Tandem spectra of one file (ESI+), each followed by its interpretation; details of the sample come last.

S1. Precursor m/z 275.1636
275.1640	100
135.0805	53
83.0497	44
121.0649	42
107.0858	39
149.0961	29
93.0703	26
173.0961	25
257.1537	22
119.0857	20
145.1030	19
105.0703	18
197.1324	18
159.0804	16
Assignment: Ion formula C17H23O3+; adduct and structure open. Estimated probability 1.00. Eluted at 3.7 min.

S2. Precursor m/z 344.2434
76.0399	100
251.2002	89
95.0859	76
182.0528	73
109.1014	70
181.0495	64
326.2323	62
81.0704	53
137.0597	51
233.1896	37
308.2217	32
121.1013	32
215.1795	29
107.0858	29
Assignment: Fragment formulas: 251.2002 C16H27O2+, 95.0859 C7H11+, 76.0399 C2H6NO2+. Best ion formula, uncertain: C18H34NO5+. Estimated probability 0.56. Eluted at 2.9 min.
Possible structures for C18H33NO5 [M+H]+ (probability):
O=C(O)CNC(=O)CCCCCCCCC(=O)CCCCCCO (in silico) 0.13
something else 0.87

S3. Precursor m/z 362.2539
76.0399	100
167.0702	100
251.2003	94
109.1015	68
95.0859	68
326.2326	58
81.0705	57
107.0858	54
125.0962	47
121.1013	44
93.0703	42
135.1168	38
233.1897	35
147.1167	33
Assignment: Fragment formulas: 326.2326 C18H32NO4+, 251.2003 C16H27O2+, 167.0702 C9H11O3+, 109.1015 C8H13+, 95.0859 C7H11+, 76.0399 C2H6NO2+. C18H36NO6+; most likely C18H35NO6 as [M+H]+. No structure assigned. Class: Carboxylic acids and derivatives. Estimated probability 0.95. Eluted at 3.2 min.
Possible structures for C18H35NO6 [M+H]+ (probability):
O=C(O)CNC(=O)CCCCCCCC(O)C(O)CCCCCCO (in silico) 0.16
something else 0.84

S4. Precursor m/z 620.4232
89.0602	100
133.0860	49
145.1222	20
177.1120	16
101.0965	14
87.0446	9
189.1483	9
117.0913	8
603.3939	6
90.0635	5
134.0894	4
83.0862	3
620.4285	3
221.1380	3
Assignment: Fragment formulas: 189.1483 C10H21O3+, 177.1120 C8H17O4+, 145.1222 C8H17O2+, 133.0860 C6H13O3+, 89.0602 C4H9O2+, 87.0446 C4H7O2+. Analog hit: dodecaethylene glycol | OCCOCCOCCOCCOCCOCCOCCOCCOCCOCCOCCOCCO | [M+NH4]+ | delta +56.0626 | +C4H8. Formula C28H58O13, [M+NH4]+. The link is tentative. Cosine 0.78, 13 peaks. Eluted at 3.5 min.

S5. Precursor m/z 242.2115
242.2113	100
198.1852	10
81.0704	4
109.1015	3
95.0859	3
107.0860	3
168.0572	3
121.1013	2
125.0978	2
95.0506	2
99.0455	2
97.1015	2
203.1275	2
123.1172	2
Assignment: Ion formula C14H28NO2+; adduct and structure open. Estimated probability 0.94. Eluted at 3.5 min.

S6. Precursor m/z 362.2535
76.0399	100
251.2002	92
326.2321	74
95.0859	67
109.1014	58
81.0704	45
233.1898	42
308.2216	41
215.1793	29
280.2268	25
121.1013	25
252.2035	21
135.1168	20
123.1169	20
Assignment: Assigned ions: 326.2321 C18H32NO4+, 251.2002 C16H27O2+, 95.0859 C7H11+, 76.0399 C2H6NO2+. C18H36NO6+; most likely C18H35NO6 as [M+H]+. No structure assigned. Class: Carboxylic acids and derivatives. Estimated probability 0.99. Eluted at 2.9 min.
Possible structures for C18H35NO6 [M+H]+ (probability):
O=C(O)CNC(=O)CCCCCCCC(O)C(O)CCCCCCO (in silico) 0.16
something else 0.84

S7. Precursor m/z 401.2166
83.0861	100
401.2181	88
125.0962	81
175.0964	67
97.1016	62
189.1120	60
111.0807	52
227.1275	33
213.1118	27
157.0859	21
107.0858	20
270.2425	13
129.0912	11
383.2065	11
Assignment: Main product ions: 125.0962 C8H13O+, 83.0861 C6H11+. Best ion formula, uncertain: C20H33O8+. Estimated probability 0.70. Eluted at 3.8 min.

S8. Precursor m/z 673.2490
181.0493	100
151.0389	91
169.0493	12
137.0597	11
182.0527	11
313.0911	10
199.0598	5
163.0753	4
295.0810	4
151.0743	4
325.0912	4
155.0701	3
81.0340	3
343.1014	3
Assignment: Peaks explained: 181.0493 C9H9O4+, 151.0389 C8H7O3+. Ion formula C34H41O14+; adduct and structure open. Estimated probability 0.97. Eluted at 3.1 min.

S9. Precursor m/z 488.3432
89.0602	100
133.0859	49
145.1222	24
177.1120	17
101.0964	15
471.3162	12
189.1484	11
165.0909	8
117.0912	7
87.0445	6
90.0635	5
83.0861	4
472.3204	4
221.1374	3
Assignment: Assigned ions: 471.3162 C22H47O10+, 177.1120 C8H17O4+, 145.1222 C8H17O2+, 133.0859 C6H13O3+, 101.0964 C6H13O+, 89.0602 C4H9O2+. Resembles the [M+NH4]+ spectrum of undecaethylene glycol (OCCOCCOCCOCCOCCOCCOCCOCCOCCOCCOCCO, m/z 520.3328); the precursor differs by -O2. That gives C22H46O10 ([M+NH4]+). The formula is firmer than the structure. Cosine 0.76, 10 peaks. Eluted at 3.4 min.

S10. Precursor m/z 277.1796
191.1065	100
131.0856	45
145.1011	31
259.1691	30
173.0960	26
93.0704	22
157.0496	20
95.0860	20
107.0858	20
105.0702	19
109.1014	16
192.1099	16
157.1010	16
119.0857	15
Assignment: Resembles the [M+H-2H2O]+ spectrum of Dihydroartemisinin (CC1CCC2C(C)C(O)OC3OC4(C)CCC1C32OO4, m/z 249.1485); the precursor differs by +C2H4. That gives C17H25O3+. The formula is firmer than the structure. Eluted at 3.5 min.

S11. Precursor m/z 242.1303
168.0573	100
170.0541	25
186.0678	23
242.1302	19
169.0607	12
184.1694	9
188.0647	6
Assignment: Peaks explained: 186.0678 C9H13ClNO+, 168.0573 C9H11ClN+. [M+H]+ of C13H20ClNO: threo-Dihydrobupropion, CC(NC(C)(C)C)C(O)c1cccc(Cl)c1. Class: Benzene and substituted derivatives. Estimated probability 0.96. Eluted at 2.9 min.
Possible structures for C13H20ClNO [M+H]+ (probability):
threo-Dihydrobupropion, CC(NC(C)(C)C)C(O)c1cccc(Cl)c1 0.96
something else 0.04

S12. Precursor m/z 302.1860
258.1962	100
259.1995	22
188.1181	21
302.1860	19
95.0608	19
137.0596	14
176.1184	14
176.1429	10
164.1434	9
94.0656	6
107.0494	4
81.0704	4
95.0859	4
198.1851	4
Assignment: Best formula C17H23N3O2 as [M+H]+; not identified further. Eluted at 3.3 min.

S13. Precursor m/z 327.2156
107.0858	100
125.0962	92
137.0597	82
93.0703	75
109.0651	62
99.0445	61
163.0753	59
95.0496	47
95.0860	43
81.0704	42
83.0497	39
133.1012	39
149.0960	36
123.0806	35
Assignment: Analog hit: FA 18:3;O2 | [M+H-H2O]+ | delta +34.0055 | +H2O2. That gives C18H31O5+. The link is tentative. Eluted at 3.0 min.

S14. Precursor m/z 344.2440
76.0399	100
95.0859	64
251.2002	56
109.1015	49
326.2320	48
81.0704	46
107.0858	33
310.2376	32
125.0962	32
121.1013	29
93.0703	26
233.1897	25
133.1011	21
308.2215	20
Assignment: C18H34NO5+; most likely C18H33NO5 as [M+H]+. No structure assigned. Class: Carboxylic acids and derivatives. Estimated probability 0.96. Eluted at 3.5 min.
Possible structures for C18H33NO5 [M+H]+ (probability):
O=C(O)CNC(=O)CCCCCCCCC(=O)CCCCCCO (in silico) 0.09
16-(carboxymethylamino)-16-oxohexadecanoic acid, O=C(O)CCCCCCCCCCCCCCC(=O)NCC(=O)O (in silico) 0.03
something else 0.88

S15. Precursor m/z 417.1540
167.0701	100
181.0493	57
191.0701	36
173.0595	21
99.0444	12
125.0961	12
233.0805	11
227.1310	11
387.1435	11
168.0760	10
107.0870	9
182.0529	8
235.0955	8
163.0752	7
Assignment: Ion formula C22H25O8+; adduct and structure open. Estimated probability 0.96. Eluted at 3.7 min.

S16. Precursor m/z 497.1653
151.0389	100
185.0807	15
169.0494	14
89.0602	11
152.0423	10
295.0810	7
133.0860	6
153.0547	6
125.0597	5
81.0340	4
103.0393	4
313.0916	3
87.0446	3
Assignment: Main product ions: 185.0807 C9H13O4+, 169.0494 C8H9O4+, 151.0389 C8H7O3+, 89.0602 C4H9O2+. Ion formula C23H29O12+; adduct and structure open. Class: Tannins. Estimated probability 1.00. Eluted at 3.0 min.

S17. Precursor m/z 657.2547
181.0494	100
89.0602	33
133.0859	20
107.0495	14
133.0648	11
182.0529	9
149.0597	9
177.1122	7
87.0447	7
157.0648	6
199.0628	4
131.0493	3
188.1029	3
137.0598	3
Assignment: Peaks explained: 181.0494 C9H9O4+, 89.0602 C4H9O2+. Ion formula C34H41O13+; adduct and structure open. Class: Tannins. Estimated probability 1.00. Eluted at 3.4 min.

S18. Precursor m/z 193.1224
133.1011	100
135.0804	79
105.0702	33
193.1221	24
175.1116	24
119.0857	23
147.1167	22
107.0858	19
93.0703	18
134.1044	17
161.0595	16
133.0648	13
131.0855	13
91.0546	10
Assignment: Ion formula C12H17O2+; adduct and structure open. Estimated probability 1.00. Eluted at 3.4 min.

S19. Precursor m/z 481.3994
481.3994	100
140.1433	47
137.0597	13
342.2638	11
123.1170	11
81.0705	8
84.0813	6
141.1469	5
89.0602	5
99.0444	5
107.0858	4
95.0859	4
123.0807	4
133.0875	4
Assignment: C28H53N2O4+; most likely C28H52N2O4 as [M+H]+. No structure assigned. Class: Fatty Acyls. Estimated probability 0.97. Eluted at 3.6 min.
Possible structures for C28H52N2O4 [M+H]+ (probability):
Bis(2,2,6,6-tetramethyl-4-piperidyl)sebacate, CC1(C)CC(OC(=O)CCCCCCCCC(=O)OC2CC(C)(C)NC(C)(C)C2)CC(C)(C)N1 0.16
CC1(C)CC(OC(=O)C(CCCCCCCC(=O)O)C2CC(C)(C)NC(C)(C)C2)CC(C)(C)N1 0.04
bis(2,2,4,6-tetramethylpiperidin-4-yl) decanedioate, CC1CC(C)(OC(=O)CCCCCCCCC(=O)OC2(C)CC(C)NC(C)(C)C2)CC(C)(C)N1 0.03
bis(2,2,6,6-tetramethylpiperidin-3-yl) decanedioate, CC1(C)CCC(OC(=O)CCCCCCCCC(=O)OC2CCC(C)(C)NC2(C)C)C(C)(C)N1 0.03
something else 0.74

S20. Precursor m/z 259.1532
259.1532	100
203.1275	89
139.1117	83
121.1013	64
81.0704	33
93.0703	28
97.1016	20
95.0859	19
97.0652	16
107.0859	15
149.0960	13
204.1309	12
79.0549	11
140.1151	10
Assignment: Assigned ions: 203.1275 C10H19O4+, 139.1117 C9H15O+. Best ion formula, uncertain: C13H23O5+. Estimated probability 0.88. Eluted at 3.0 min.
Possible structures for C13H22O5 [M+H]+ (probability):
10-(oxiran-2-ylmethoxy)-10-oxodecanoic acid, O=C(O)CCCCCCCCC(=O)OCC1CO1 0.25
something else 0.75

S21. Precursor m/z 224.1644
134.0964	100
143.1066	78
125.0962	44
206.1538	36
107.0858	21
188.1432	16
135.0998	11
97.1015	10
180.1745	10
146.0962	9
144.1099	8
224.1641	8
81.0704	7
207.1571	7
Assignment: C13H22NO2+; most likely C13H21NO2 as [M+H]+. No structure assigned. Estimated probability 0.98. Eluted at 3.7 min.

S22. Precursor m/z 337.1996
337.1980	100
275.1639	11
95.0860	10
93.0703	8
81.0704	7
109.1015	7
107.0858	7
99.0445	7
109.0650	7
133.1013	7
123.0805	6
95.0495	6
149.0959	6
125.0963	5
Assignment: Not annotated. Eluted at 3.9 min.

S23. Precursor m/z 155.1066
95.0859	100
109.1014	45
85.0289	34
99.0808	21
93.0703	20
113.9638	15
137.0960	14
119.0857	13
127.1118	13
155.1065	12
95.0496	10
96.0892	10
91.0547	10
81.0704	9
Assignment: Main product ions: 109.1014 C8H13+, 99.0808 C6H11O+, 95.0859 C7H11+, 85.0289 C4H5O2+. Ion formula C9H15O2+; adduct and structure open. Estimated probability 1.00. Eluted at 3.5 min.

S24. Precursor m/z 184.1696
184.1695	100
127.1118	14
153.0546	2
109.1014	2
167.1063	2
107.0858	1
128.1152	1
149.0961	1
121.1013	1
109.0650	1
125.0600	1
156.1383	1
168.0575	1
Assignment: Assigned ions: 127.1118 C8H15O+, 109.1014 C8H13+. Ion formula C11H22NO+; adduct and structure open. Possibly formed in the source. Estimated probability 1.00. Eluted at 2.9 min.

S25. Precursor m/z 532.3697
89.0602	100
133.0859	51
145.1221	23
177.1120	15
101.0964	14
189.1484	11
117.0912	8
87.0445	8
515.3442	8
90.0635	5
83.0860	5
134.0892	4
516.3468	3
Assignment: Level 3: related to the [M+NH4]+ ion of dodecaethylene glycol, OCCOCCOCCOCCOCCOCCOCCOCCOCCOCCOCCOCCO, with -O2 (-31.9898 Da). So [M+NH4]+ of C24H50O11. Treat the relationship as a lead only. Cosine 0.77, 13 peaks. Eluted at 3.4 min.

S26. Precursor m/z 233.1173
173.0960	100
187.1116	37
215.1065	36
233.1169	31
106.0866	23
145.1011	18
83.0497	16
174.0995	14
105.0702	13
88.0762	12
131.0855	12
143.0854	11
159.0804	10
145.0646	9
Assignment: Peaks explained: 187.1116 C13H15O+, 173.0960 C12H13O+. Ion formula C14H17O3+; adduct and structure open. Estimated probability 1.00. Eluted at 3.4 min.

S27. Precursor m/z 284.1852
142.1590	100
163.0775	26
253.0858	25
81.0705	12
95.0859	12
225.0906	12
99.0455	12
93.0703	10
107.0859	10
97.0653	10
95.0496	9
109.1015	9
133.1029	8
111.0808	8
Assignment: Fragment formulas: 107.0859 C8H11+, 95.0859 C7H11+, 93.0703 C7H9+, 81.0705 C6H9+. Ion formula C15H26NO4+; adduct and structure open. Estimated probability 0.99. Eluted at 3.7 min.

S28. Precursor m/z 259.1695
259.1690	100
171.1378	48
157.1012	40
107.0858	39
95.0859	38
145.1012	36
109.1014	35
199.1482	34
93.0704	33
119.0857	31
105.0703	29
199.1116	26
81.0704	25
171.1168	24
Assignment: Best ion formula, uncertain: C17H23O2+. Estimated probability 0.80. Eluted at 3.4 min.

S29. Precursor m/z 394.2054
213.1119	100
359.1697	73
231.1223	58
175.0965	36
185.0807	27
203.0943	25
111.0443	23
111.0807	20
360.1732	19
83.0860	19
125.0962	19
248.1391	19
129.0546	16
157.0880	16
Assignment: Ion formula C17H32NO9+; adduct and structure open. Estimated probability 0.98. Eluted at 3.1 min.

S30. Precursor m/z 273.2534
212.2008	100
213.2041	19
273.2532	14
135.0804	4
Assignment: Ion formula C15H33N2O2+; adduct and structure open. Estimated probability 0.99. Eluted at 3.8 min.

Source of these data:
Sample origin: Homo sapiens
MS platform: Q Exactive
Preparation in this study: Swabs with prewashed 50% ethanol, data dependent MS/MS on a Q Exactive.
Extract: 50% ethanol swab
Material: skin or object surface swab
Title: MS Group 4 Person 4.1 through 4.4
